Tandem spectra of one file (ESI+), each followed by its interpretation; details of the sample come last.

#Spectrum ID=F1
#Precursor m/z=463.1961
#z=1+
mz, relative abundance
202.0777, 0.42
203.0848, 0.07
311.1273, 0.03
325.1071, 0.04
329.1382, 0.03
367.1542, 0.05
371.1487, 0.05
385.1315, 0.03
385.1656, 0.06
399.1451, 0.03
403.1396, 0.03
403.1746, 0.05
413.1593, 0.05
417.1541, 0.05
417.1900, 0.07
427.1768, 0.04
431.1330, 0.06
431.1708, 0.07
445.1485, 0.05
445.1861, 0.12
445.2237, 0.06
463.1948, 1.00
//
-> C24H31O9+; most likely C24H30O9 as [M+H]+. No structure assigned. (p = 0.82). It comes off at 6.5 min.
Peak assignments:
463.1948: precursor
445.1861: C24H29O8+ (loss of H2O)
431.1708: C23H27O8+ (loss of CH4O)
417.1900: C23H29O7+ (loss of CH2O2)
417.1541: C22H25O8+ (loss of C2H6O)
413.1593: C23H25O7+ (loss of CH6O2)
403.1746: C22H27O7+ (loss of C2H4O2)
403.1396: C21H23O8+ (loss of C3H8O)
385.1656: C22H25O6+ (loss of C2H6O3)
371.1487: C21H23O6+ (loss of C3H8O3)
367.1542: C22H23O5+ (loss of C2H8O4)
329.1382: C19H21O5+
311.1273: C19H19O4+

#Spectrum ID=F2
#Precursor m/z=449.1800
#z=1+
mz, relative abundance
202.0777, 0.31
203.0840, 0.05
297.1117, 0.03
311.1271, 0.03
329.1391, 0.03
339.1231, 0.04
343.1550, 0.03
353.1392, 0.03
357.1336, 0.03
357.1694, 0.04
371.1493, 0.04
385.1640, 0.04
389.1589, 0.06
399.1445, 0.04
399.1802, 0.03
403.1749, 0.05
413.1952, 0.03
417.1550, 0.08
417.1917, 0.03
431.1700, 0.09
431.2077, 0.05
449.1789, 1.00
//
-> Composition C23H29O9+; not identified further. (p = 0.97). It comes off at 6.6 min.
Peak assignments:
449.1789: precursor
431.1700: C23H27O8+ (loss of H2O)
417.1550: C22H25O8+ (loss of CH4O)
403.1749: C22H27O7+ (loss of CH2O2)
399.1445: C22H23O7+ (loss of CH6O2)
389.1589: C21H25O7+ (loss of C2H4O2)
385.1640: C22H25O6+ (loss of CH2O2 + H2O)
371.1493: C21H23O6+ (loss of C2H6O3)
357.1694: C21H25O5+ (loss of C2H4O4)
357.1336: C20H21O6+ (loss of C3H8O3)
353.1392: C21H21O5+ (loss of C2H8O4)
343.1550: C20H23O5+
339.1231: C20H19O5+
329.1391: C19H21O5+
311.1271: C19H19O4+
297.1117: C18H17O4+

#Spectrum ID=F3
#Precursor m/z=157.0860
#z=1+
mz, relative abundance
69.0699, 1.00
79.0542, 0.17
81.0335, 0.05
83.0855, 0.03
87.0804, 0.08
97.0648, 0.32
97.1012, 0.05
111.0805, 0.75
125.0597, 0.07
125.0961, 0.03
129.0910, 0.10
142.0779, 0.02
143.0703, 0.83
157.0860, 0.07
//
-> Composition C8H13O3+; not identified further. May be an in-source fragment. (p = 1.00). It comes off at 6.6 min.
Peak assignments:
157.0860: precursor
143.0703: C7H11O3+ (loss of CH2)
129.0910: C7H13O2+ (loss of CO)
125.0597: C7H9O2+ (loss of CH4O)
111.0805: C7H11O+ (loss of CH2O2)
97.0648: C6H9O+ (loss of C2H4O2)
87.0804: C5H11O+ (loss of C3H2O2)
81.0335: C5H5O+ (loss of C3H8O2)
79.0542: C6H7+ (loss of C2H6O3)
69.0699: C5H9+ (loss of C3H4O3)

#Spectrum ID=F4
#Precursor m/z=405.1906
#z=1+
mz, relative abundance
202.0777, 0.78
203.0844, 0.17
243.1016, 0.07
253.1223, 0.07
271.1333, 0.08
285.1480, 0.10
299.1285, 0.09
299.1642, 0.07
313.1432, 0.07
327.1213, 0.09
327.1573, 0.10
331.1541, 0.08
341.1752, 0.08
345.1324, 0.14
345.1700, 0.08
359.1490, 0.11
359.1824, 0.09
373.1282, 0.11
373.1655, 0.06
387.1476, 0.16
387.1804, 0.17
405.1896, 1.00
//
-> Composition C22H29O7+; not identified further. (p = 0.99). It comes off at 6.6 min.
Peak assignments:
405.1896: precursor
387.1804: C22H27O6+ (loss of H2O)
373.1655: C21H25O6+ (loss of CH4O)
359.1490: C20H23O6+ (loss of C2H6O)
345.1700: C20H25O5+ (loss of C2H4O2)
345.1324: C19H21O6+ (loss of C3H8O)
341.1752: C21H25O4+ (loss of CH2O2 + H2O)
331.1541: C19H23O5+ (loss of C3H6O2)
313.1432: C19H21O4+ (loss of C3H8O3)
299.1642: C19H23O3+
299.1285: C18H19O4+
285.1480: C18H21O3+
271.1333: C17H19O3+
253.1223: C17H17O2+
243.1016: C15H15O3+

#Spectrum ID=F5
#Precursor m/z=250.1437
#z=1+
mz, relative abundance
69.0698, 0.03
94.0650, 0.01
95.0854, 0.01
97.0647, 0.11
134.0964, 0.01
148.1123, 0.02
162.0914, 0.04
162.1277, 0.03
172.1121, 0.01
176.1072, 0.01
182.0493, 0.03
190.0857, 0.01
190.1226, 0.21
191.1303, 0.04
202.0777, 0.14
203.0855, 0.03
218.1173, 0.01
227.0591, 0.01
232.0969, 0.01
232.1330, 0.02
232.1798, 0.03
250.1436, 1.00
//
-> Composition C14H20NO3+; not identified further. (p = 1.00). It comes off at 6.6 min.
Peak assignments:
250.1436: precursor
232.1330: C14H18NO2+ (loss of H2O)
191.1303: C12H17NO+•
190.1226: C12H16NO+ (loss of C2H4O2)
190.0857: C11H12NO2+ (loss of C3H8O)
176.1072: C11H14NO+ (loss of C3H6O2)
172.1121: C12H14N+ (loss of C2H6O3)
162.1277: C11H16N+ (loss of C3H4O3)
162.0914: C10H12NO+ (loss of C4H8O2)
148.1123: C10H14N+
134.0964: C9H12N+
97.0647: C6H9O+
94.0650: C6H8N+
69.0698: C5H9+

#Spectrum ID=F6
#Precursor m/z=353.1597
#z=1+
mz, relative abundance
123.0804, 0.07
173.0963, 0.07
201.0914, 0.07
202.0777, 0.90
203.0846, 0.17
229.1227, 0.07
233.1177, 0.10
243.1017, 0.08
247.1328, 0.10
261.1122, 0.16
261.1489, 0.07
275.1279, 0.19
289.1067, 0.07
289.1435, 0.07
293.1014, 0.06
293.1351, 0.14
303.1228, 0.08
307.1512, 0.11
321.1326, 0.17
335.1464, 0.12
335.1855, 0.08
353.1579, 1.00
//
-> C18H25O7+; most likely C18H24O7 as [M+H]+. No structure assigned. (p = 0.88). It comes off at 6.6 min.
Peak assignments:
353.1579: precursor
321.1326: C17H21O6+ (loss of CH4O)
303.1228: C17H19O5+ (loss of CH6O2)
293.1014: C15H17O6+ (loss of C3H8O)
289.1435: C17H21O4+ (loss of CH2O2 + H2O)
289.1067: C16H17O5+ (loss of C2H8O2)
275.1279: C16H19O4+ (loss of C2H6O3)
261.1489: C16H21O3+ (loss of C2H4O4)
261.1122: C15H17O4+ (loss of C3H8O3)
247.1328: C15H19O3+
243.1017: C15H15O3+
233.1177: C14H17O3+
229.1227: C15H17O2+
201.0914: C13H13O2+
173.0963: C12H13O+
123.0804: C8H11O+

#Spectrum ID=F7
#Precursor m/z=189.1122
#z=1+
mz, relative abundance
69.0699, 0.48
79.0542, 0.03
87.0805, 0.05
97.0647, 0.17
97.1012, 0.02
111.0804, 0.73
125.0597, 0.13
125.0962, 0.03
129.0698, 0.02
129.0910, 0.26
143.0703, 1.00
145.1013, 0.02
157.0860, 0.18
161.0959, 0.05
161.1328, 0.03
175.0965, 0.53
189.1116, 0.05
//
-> C9H17O4+; most likely C9H16O4 as [M+H]+. No structure assigned. (p = 0.98). It comes off at 6.6 min.
Peak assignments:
189.1116: precursor
175.0965: C8H15O4+ (loss of CH2)
157.0860: C8H13O3+ (loss of CH4O)
143.0703: C7H11O3+ (loss of C2H6O)
129.0910: C7H13O2+ (loss of C2H4O2)
125.0597: C7H9O2+ (loss of C2H8O2)
111.0804: C7H11O+ (loss of C2H6O3)
97.0647: C6H9O+ (loss of C3H8O3)
87.0805: C5H11O+
69.0699: C5H9+

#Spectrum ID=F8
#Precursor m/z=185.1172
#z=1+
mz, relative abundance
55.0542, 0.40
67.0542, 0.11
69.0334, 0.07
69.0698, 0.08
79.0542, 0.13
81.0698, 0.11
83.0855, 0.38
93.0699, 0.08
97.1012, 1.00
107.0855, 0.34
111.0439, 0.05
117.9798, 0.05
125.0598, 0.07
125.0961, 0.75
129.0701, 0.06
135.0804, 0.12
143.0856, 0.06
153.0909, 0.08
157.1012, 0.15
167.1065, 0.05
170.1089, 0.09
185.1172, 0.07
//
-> Composition C10H17O3+; not identified further. (p = 1.00). It comes off at 6.6 min.
Peak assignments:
185.1172: precursor
167.1065: C10H15O2+ (loss of H2O)
153.0909: C9H13O2+ (loss of CH4O)
135.0804: C9H11O+ (loss of CH6O2)
125.0961: C8H13O+ (loss of C2H4O2)
125.0598: C7H9O2+ (loss of C3H8O)
111.0439: C6H7O2+ (loss of C4H10O)
107.0855: C8H11+ (loss of C2H6O3)
97.1012: C7H13+ (loss of C3H4O3)
93.0699: C7H9+ (loss of C3H8O3)
83.0855: C6H11+
81.0698: C6H9+
79.0542: C6H7+
69.0698: C5H9+
69.0334: C4H5O+
67.0542: C5H7+
55.0542: C4H7+
Candidates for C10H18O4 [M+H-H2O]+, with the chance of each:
COC(=O)CCCCCCCC(=O)O, p=0.22
Sebacic acid, O=C(O)CCCCCCCCC(=O)O, p=0.04
none of these, p=0.74

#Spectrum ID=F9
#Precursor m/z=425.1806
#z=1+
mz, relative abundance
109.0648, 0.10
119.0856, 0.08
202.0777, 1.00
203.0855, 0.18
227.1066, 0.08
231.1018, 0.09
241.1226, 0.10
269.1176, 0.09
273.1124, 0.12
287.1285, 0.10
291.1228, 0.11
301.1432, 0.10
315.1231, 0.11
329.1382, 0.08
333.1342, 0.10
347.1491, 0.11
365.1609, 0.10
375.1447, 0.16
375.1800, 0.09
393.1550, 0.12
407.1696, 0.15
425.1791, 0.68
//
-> C21H29O9+; most likely C21H28O9 as [M+H]+. No structure assigned. (p = 0.82). It comes off at 6.6 min.
Peak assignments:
425.1791: precursor
407.1696: C21H27O8+ (loss of H2O)
393.1550: C20H25O8+ (loss of CH4O)
375.1447: C20H23O7+ (loss of CH6O2)
347.1491: C19H23O6+ (loss of C2H6O3)
333.1342: C18H21O6+ (loss of C3H8O3)
329.1382: C19H21O5+ (loss of C2H8O4)
315.1231: C18H19O5+
301.1432: C18H21O4+
291.1228: C16H19O5+
287.1285: C17H19O4+
273.1124: C16H17O4+
241.1226: C16H17O2+
231.1018: C14H15O3+
227.1066: C15H15O2+
119.0856: C9H11+
109.0648: C7H9O+

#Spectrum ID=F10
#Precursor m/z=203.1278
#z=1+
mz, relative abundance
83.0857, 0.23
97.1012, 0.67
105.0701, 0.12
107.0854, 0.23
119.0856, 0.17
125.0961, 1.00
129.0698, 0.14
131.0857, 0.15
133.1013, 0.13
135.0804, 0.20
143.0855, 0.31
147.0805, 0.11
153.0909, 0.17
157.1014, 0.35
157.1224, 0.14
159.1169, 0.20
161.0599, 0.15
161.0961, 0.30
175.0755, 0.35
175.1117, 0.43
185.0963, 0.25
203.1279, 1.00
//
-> C10H19O4+; most likely C10H18O4 as [M+H]+. No structure assigned. (p = 0.96). It comes off at 6.6 min.
Peak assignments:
203.1279: precursor
157.1224: C9H17O2+ (loss of CH2O2)
153.0909: C9H13O2+ (loss of CH6O2)
135.0804: C9H11O+ (loss of CH8O3)
131.0857: C10H11+ (loss of H8O4)
125.0961: C8H13O+ (loss of C2H6O3)
119.0856: C9H11+ (loss of CH8O4)
107.0854: C8H11+ (loss of C2H8O4)
105.0701: C8H9+ (loss of C2H10O4)
97.1012: C7H13+
83.0857: C6H11+
Candidates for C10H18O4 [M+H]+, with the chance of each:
COC(=O)CCCCCCCC(=O)O, p=0.09
Sebacic acid, O=C(O)CCCCCCCCC(=O)O, p=0.09
none of these, p=0.82

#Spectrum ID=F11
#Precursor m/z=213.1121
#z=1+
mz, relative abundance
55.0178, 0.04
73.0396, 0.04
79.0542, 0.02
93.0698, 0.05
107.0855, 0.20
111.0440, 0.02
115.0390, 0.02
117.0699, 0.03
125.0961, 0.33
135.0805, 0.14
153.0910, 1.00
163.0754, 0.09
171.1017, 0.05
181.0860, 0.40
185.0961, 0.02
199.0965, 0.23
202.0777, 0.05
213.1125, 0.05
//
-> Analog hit: Genipin | COC(=O)C1=COC(O)C2C(CO)=CCC12 | [M+H-H2O]+ | delta +4.0313 | +H4. That gives C11H17O4+. The link is tentative. It comes off at 6.6 min.
Peak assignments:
213.1125: precursor
199.0965: C10H15O4+ (loss of CH2)
181.0860: C10H13O3+ (loss of CH4O)
171.1017: C9H15O3+ (loss of C2H2O)
163.0754: C10H11O2+ (loss of CH6O2)
153.0910: C9H13O2+ (loss of C2H4O2)
135.0805: C9H11O+ (loss of C2H6O3)
125.0961: C8H13O+ (loss of C3H4O3)
107.0855: C8H11+
93.0698: C7H9+
79.0542: C6H7+
55.0178: C3H3O+

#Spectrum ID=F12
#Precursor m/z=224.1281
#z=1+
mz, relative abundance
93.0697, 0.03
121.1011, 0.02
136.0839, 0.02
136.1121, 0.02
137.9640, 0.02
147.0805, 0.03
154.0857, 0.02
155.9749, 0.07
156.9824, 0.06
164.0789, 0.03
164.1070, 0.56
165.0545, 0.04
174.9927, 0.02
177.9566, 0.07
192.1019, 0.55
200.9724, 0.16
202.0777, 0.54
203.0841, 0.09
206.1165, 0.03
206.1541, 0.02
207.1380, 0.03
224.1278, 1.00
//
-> Composition C12H18NO3+; not identified further. This ion alone may not settle the call. (p = 0.92). It comes off at 6.7 min.
Peak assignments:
224.1278: precursor
192.1019: C11H14NO2+ (loss of CH4O)
165.0545: C9H9O3+ (loss of C3H9N)
164.1070: C10H14NO+ (loss of C2H4O2)
154.0857: C8H12NO2+ (loss of C4H6O)
147.0805: C10H11O+ (loss of C2H7NO2)
93.0697: C7H9+

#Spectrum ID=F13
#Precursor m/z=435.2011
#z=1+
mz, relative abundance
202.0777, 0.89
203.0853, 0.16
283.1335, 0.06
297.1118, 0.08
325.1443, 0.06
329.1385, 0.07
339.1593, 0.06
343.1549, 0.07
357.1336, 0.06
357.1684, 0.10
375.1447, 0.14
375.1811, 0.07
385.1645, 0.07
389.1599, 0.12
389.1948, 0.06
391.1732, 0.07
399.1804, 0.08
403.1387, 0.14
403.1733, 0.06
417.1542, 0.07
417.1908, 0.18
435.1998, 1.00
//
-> Composition C23H31O8+; not identified further. (p = 0.97). It comes off at 6.7 min.
Peak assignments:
435.1998: precursor
417.1908: C23H29O7+ (loss of H2O)
399.1804: C23H27O6+ (loss of 2 H2O)
389.1948: C22H29O6+ (loss of CH2O2)
389.1599: C21H25O7+ (loss of C2H6O)
385.1645: C22H25O6+ (loss of CH6O2)
375.1811: C21H27O6+ (loss of C2H4O2)
375.1447: C20H23O7+ (loss of C3H8O)
357.1336: C20H21O6+ (loss of C3H10O2)
343.1549: C20H23O5+ (loss of C3H8O3)
339.1593: C21H23O4+ (loss of C2H8O4)
329.1385: C19H21O5+
325.1443: C20H21O4+
283.1335: C18H19O3+

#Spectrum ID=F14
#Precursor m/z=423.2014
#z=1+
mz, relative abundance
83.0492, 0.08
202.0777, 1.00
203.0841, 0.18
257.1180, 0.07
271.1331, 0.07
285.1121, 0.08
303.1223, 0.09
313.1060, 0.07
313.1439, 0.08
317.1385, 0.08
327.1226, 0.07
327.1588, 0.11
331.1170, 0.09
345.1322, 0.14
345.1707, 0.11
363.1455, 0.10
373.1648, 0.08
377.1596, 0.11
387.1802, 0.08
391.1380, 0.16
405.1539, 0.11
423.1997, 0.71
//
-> Composition C22H31O8+; not identified further. This ion alone may not settle the call. (p = 0.98). It comes off at 6.7 min.
Peak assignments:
423.1997: precursor
387.1802: C22H27O6+ (loss of 2 H2O)
377.1596: C20H25O7+ (loss of C2H6O)
373.1648: C21H25O6+ (loss of CH6O2)
345.1707: C20H25O5+ (loss of C2H6O3)
327.1588: C20H23O4+ (loss of C2H8O4)
327.1226: C19H19O5+ (loss of C3H12O3)
317.1385: C18H21O5+
313.1439: C19H21O4+
303.1223: C17H19O5+
271.1331: C17H19O3+
257.1180: C16H17O3+
83.0492: C5H7O+

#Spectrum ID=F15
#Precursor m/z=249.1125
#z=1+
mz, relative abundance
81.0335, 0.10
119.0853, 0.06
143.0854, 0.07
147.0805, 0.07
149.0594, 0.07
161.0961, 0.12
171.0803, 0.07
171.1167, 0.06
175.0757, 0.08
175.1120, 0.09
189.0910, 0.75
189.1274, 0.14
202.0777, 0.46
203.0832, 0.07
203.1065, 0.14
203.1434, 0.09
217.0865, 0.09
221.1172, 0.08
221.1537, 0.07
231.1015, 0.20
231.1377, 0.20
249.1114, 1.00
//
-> Composition C14H17O4+; not identified further. (p = 1.00). It comes off at 6.7 min.
Peak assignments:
249.1114: precursor
231.1015: C14H15O3+ (loss of H2O)
221.1172: C13H17O3+ (loss of CO)
217.0865: C13H13O3+ (loss of CH4O)
203.1065: C13H15O2+ (loss of CH2O2)
189.0910: C12H13O2+ (loss of C2H4O2)
175.1120: C12H15O+ (loss of C2H2O3)
175.0757: C11H11O2+ (loss of C3H6O2)
171.1167: C13H15+ (loss of CH2O4)
171.0803: C12H11O+ (loss of C2H6O3)
161.0961: C11H13O+ (loss of C3H4O3)
149.0594: C9H9O2+
147.0805: C10H11O+
143.0854: C11H11+
119.0853: C9H11+
81.0335: C5H5O+

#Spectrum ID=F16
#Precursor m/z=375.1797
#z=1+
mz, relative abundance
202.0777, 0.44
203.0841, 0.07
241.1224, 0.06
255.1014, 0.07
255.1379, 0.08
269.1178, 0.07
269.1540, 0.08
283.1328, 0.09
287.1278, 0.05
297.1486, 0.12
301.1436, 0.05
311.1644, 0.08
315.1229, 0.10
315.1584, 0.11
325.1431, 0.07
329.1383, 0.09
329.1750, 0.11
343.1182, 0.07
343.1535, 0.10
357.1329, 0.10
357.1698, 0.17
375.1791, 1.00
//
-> C21H27O6+; most likely C21H26O6 as [M+H]+. No structure assigned. (p = 0.84). It comes off at 6.7 min.
Peak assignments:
375.1791: precursor
357.1698: C21H25O5+ (loss of H2O)
343.1535: C20H23O5+ (loss of CH4O)
329.1750: C20H25O4+ (loss of CH2O2)
329.1383: C19H21O5+ (loss of C2H6O)
325.1431: C20H21O4+ (loss of CH6O2)
315.1584: C19H23O4+ (loss of C2H4O2)
315.1229: C18H19O5+ (loss of C3H8O)
311.1644: C20H23O3+ (loss of CH2O2 + H2O)
301.1436: C18H21O4+ (loss of C3H6O2)
297.1486: C19H21O3+ (loss of C2H6O3)
287.1278: C17H19O4+ (loss of C4H8O2)
283.1328: C18H19O3+ (loss of C3H8O3)
269.1540: C18H21O2+
269.1178: C17H17O3+
255.1379: C17H19O2+
255.1014: C16H15O3+
241.1224: C16H17O2+

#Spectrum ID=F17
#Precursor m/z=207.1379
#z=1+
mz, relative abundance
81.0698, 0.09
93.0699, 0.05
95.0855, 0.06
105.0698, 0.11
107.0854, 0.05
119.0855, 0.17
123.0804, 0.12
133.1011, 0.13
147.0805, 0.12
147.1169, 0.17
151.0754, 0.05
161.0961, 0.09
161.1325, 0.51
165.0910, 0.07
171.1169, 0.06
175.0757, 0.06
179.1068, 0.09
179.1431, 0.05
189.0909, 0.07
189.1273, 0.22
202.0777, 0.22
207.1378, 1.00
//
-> Composition C13H19O2+; not identified further. (p = 1.00). It comes off at 6.8 min.
Peak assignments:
207.1378: precursor
189.1273: C13H17O+ (loss of H2O)
179.1431: C12H19O+ (loss of CO)
179.1068: C11H15O2+ (loss of C2H4)
171.1169: C13H15+ (loss of 2 H2O)
165.0910: C10H13O2+ (loss of C3H6)
161.1325: C12H17+ (loss of CH2O2)
161.0961: C11H13O+ (loss of C2H6O)
151.0754: C9H11O2+ (loss of C4H8)
147.1169: C11H15+ (loss of C2H4O2)
147.0805: C10H11O+ (loss of C3H8O)
133.1011: C10H13+ (loss of C3H6O2)
123.0804: C8H11O+ (loss of C5H8O)
119.0855: C9H11+ (loss of C4H8O2)
107.0854: C8H11+
105.0698: C8H9+
95.0855: C7H11+
93.0699: C7H9+
81.0698: C6H9+

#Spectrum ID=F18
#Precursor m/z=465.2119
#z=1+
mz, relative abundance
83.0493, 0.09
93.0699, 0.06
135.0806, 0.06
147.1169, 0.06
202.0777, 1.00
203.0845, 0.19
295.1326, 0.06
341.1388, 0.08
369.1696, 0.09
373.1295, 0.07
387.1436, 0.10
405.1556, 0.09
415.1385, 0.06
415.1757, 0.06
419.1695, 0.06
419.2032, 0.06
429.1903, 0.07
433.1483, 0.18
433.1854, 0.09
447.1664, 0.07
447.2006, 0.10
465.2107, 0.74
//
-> Ion formula probably C24H33O9+. (p = 0.81). It comes off at 6.8 min.
Peak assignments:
465.2107: precursor
447.2006: C24H31O8+ (loss of H2O)
433.1854: C23H29O8+ (loss of CH4O)
429.1903: C24H29O7+ (loss of 2 H2O)
419.1695: C22H27O8+ (loss of C2H6O)
415.1757: C23H27O7+ (loss of CH6O2)
405.1556: C21H25O8+ (loss of C3H8O)
387.1436: C21H23O7+ (loss of C3H10O2)
369.1696: C22H25O5+ (loss of C2H8O4)
147.1169: C11H15+
135.0806: C9H11O+
93.0699: C7H9+
83.0493: C5H7O+

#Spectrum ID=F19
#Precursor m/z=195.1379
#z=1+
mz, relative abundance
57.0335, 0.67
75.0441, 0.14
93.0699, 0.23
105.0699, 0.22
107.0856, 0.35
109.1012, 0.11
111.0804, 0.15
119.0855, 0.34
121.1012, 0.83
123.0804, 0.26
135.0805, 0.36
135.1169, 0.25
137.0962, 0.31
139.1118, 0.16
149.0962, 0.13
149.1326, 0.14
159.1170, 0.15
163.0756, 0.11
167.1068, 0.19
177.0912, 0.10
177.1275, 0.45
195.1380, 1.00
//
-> Composition C12H19O2+; not identified further. (p = 1.00). It comes off at 6.8 min.
Peak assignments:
195.1380: precursor
177.1275: C12H17O+ (loss of H2O)
167.1068: C10H15O2+ (loss of C2H4)
159.1170: C12H15+ (loss of 2 H2O)
149.1326: C11H17+ (loss of CH2O2)
149.0962: C10H13O+ (loss of C2H6O)
139.1118: C9H15O+ (loss of C3H4O)
137.0962: C9H13O+ (loss of C3H6O)
135.1169: C10H15+ (loss of C2H4O2)
135.0805: C9H11O+ (loss of C3H8O)
123.0804: C8H11O+ (loss of C4H8O)
121.1012: C9H13+ (loss of C3H6O2)
119.0855: C9H11+ (loss of C3H8O2)
111.0804: C7H11O+ (loss of C5H8O)
109.1012: C8H13+ (loss of C4H6O2)
107.0856: C8H11+ (loss of C4H8O2)
105.0699: C8H9+ (loss of C4H10O2)
93.0699: C7H9+
75.0441: C3H7O2+
57.0335: C3H5O+

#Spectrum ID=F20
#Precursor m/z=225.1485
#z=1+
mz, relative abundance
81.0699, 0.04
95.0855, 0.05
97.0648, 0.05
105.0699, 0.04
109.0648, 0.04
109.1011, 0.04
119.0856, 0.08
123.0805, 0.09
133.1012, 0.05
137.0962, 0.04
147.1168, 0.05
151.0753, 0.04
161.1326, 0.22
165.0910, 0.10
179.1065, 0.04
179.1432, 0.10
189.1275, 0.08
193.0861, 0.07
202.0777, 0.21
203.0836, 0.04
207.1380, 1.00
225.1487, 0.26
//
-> Composition C13H21O3+; not identified further. (p = 0.99). It comes off at 6.8 min.
Peak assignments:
225.1487: precursor
207.1380: C13H19O2+ (loss of H2O)
189.1275: C13H17O+ (loss of 2 H2O)
179.1432: C12H19O+ (loss of CH2O2)
179.1065: C11H15O2+ (loss of C2H6O)
165.0910: C10H13O2+ (loss of C3H8O)
161.1326: C12H17+ (loss of CH2O2 + H2O)
147.1168: C11H15+ (loss of C2H6O3)
137.0962: C9H13O+ (loss of C4H8O2)
133.1012: C10H13+ (loss of C3H8O3)
123.0805: C8H11O+
119.0856: C9H11+
105.0699: C8H9+
97.0648: C6H9O+
95.0855: C7H11+
81.0699: C6H9+

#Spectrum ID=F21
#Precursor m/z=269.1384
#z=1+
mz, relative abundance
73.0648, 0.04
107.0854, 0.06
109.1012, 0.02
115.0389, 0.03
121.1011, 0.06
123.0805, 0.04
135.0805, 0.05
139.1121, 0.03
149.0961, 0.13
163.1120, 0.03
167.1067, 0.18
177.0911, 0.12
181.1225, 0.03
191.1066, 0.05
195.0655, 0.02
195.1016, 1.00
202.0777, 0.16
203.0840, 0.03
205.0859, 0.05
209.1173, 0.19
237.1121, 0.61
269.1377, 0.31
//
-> C14H21O5+; most likely C14H20O5 as [M+H]+. No structure assigned. (p = 0.96). It comes off at 6.8 min.
Peak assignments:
269.1377: precursor
237.1121: C13H17O4+ (loss of CH4O)
209.1173: C12H17O3+ (loss of C2H4O2)
205.0859: C12H13O3+ (loss of C2H8O2)
195.1016: C11H15O3+ (loss of C3H6O2)
191.1066: C12H15O2+ (loss of C2H6O3)
177.0911: C11H13O2+ (loss of C3H8O3)
167.1067: C10H15O2+
149.0961: C10H13O+
135.0805: C9H11O+
121.1011: C9H13+
107.0854: C8H11+

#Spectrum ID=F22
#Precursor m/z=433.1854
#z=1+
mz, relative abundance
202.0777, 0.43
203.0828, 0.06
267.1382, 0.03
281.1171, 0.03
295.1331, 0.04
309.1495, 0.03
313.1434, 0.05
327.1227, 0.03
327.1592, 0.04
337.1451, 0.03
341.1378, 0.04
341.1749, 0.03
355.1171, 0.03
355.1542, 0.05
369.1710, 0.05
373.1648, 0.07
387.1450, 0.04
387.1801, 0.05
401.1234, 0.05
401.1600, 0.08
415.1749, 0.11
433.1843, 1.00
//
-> C23H29O8+; most likely C23H28O8 as [M+H]+. No structure assigned. (p = 0.77). It comes off at 6.8 min.
Peak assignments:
433.1843: precursor
415.1749: C23H27O7+ (loss of H2O)
401.1600: C22H25O7+ (loss of CH4O)
387.1801: C22H27O6+ (loss of CH2O2)
387.1450: C21H23O7+ (loss of C2H6O)
373.1648: C21H25O6+ (loss of C2H4O2)
355.1542: C21H23O5+ (loss of C2H6O3)
355.1171: C20H19O6+ (loss of C3H10O2)
341.1749: C21H25O4+ (loss of C2H4O4)
341.1378: C20H21O5+ (loss of C3H8O3)
327.1592: C20H23O4+
327.1227: C19H19O5+
313.1434: C19H21O4+
309.1495: C20H21O3+
295.1331: C19H19O3+
281.1171: C18H17O3+
267.1382: C18H19O2+

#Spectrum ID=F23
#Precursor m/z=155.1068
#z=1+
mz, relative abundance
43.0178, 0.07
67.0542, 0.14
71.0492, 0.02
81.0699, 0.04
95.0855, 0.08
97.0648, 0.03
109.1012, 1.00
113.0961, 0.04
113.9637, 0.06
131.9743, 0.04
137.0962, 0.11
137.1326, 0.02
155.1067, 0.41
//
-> C9H15O2+; most likely C9H14O2 as [M+H]+. No structure assigned. (p = 0.90). It comes off at 6.8 min.
Peak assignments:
155.1067: precursor
137.0962: C9H13O+ (loss of H2O)
113.0961: C7H13O+ (loss of C2H2O)
109.1012: C8H13+ (loss of CH2O2)
95.0855: C7H11+ (loss of C2H4O2)
81.0699: C6H9+ (loss of C3H6O2)
67.0542: C5H7+ (loss of C4H8O2)
43.0178: C2H3O+

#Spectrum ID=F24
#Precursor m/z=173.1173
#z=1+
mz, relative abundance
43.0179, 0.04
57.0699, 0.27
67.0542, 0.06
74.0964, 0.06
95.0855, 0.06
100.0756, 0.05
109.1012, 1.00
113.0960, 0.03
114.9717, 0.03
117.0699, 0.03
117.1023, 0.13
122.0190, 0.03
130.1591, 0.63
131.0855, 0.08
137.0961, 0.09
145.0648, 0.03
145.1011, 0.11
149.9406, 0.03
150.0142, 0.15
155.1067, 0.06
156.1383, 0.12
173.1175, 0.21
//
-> Composition C9H17O3+; not identified further. This ion alone may not settle the call. (p = 0.97). It comes off at 6.8 min.
Peak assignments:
173.1175: precursor
155.1067: C9H15O2+ (loss of H2O)
137.0961: C9H13O+ (loss of 2 H2O)
109.1012: C8H13+ (loss of CH2O2 + H2O)
95.0855: C7H11+ (loss of C2H6O3)
67.0542: C5H7+
57.0699: C4H9+

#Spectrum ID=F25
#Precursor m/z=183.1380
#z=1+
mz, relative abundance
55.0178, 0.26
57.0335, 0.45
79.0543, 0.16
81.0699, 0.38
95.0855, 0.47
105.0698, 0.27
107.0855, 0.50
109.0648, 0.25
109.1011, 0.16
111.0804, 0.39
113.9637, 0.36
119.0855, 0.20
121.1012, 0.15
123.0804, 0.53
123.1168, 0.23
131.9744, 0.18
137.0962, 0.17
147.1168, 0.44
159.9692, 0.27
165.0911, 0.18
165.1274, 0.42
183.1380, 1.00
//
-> Composition C11H19O2+; not identified further. (p = 1.00). It comes off at 6.8 min.
Peak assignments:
183.1380: precursor
165.1274: C11H17O+ (loss of H2O)
147.1168: C11H15+ (loss of 2 H2O)
137.0962: C9H13O+ (loss of C2H6O)
123.1168: C9H15+ (loss of C2H4O2)
123.0804: C8H11O+ (loss of C3H8O)
121.1012: C9H13+ (loss of C2H6O2)
119.0855: C9H11+ (loss of C2H8O2)
111.0804: C7H11O+ (loss of C4H8O)
109.1011: C8H13+ (loss of C3H6O2)
109.0648: C7H9O+ (loss of C4H10O)
107.0855: C8H11+ (loss of C3H8O2)
105.0698: C8H9+ (loss of C3H10O2)
95.0855: C7H11+ (loss of C4H8O2)
81.0699: C6H9+
79.0543: C6H7+
57.0335: C3H5O+
55.0178: C3H3O+

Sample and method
Listed for the study as a whole: Synechococcus, environmental samples
Acquired on: Orbitrap Exploris 480
Sample metadata: material: marine DOM extract only; method: Pos mode, MS2, Orbitrap Exploris 480, C18
Study: DOM Interlab Ring Trial LCMS - Lab 26
